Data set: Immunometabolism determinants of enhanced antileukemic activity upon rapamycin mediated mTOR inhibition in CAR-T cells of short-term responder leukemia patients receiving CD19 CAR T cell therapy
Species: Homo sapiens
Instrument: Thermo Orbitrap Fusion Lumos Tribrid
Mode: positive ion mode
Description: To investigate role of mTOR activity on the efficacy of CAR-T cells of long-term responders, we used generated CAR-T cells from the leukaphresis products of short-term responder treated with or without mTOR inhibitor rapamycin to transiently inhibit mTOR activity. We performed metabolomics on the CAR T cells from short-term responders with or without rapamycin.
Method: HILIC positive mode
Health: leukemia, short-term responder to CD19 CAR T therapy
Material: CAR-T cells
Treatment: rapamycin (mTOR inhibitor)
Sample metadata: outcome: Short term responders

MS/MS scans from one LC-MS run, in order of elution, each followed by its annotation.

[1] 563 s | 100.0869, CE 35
m/z 100.087, intensity 135, ann C4H10N3+ (precursor); m/z 83.085, intensity 28; m/z 83.060, intensity 237, ann C4H7N2+ (NH3 lost); m/z 72.081, intensity 66; m/z 59.060, intensity 999, ann C2H7N2+ (C2H3N lost)
m/z 58.065, intensity 26; m/z 57.044, intensity 21; m/z 56.049, intensity 61, ann C3H6N+ (CH4N2 lost); m/z 55.054, intensity 41; m/z 44.049, intensity 117, ann C2H6N+ (C2H4N2 lost)
m/z 42.034, intensity 534, ann C2H4N+ (C2H6N2 lost)
-> The ion is C4H10N3+. Class: Organonitrogen compounds.

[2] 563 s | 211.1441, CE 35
m/z 211.144, intensity 999, ann C11H19N2O2+ (precursor); m/z 204.111, intensity 257; m/z 193.133, intensity 600, ann C11H17N2O+ (H2O lost); m/z 151.123, intensity 759, ann C9H15N2+ (C2H4O2 lost); m/z 133.168, intensity 254
m/z 128.146, intensity 254; m/z 109.076, intensity 281, ann C6H9N2+; m/z 95.060, intensity 429, ann C5H7N2+; m/z 93.907, intensity 299; m/z 85.027, intensity 258, ann C4H5O2+
m/z 69.069, intensity 248, ann C5H9+; m/z 59.060, intensity 420, ann C2H7N2+
-> The ion is C11H19N2O2+.

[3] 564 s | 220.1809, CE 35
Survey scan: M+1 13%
m/z 220.180, intensity 439, ann C13H22N3+ (precursor); m/z 177.138, intensity 999, ann C11H17N2+ (C2H5N lost); m/z 136.112, intensity 789, ann C9H14N+ (C4H8N2 lost); m/z 134.096, intensity 212, ann C9H12N+ (C4H10N2 lost); m/z 102.931, intensity 103
m/z 89.060, intensity 126; m/z 59.060, intensity 105, ann C2H7N2+
-> Likely formula C13H21N3 ([M+H]+, ion C13H22N3+).
Candidates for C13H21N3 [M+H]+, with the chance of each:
CN1CCc2c(c3c(n2C)CCN(C)C3)C1 (0.14)
4-(1,3-dimethylimidazolidin-2-yl)-N,N-dimethylaniline, CN(C)c1ccc(C2N(C)CCN2C)cc1 (0.06)
not listed (0.80)

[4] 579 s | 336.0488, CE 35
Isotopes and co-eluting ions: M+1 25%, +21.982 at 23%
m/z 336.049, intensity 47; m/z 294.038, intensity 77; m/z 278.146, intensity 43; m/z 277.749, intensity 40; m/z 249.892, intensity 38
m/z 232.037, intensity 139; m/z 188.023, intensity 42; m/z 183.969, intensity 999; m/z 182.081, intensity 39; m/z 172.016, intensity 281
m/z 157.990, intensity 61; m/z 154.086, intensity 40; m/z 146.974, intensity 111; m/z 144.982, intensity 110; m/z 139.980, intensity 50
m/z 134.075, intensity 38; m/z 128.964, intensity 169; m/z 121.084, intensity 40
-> Unknown.

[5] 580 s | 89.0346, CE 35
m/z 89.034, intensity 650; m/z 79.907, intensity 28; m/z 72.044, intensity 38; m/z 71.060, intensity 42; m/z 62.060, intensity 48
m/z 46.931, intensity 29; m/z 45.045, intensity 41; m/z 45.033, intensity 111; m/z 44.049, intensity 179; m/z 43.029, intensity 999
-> Likely formula C2H4N2O2 ([M+H]+, ion C2H5N2O2+). Class: Carboxylic acids and derivatives.
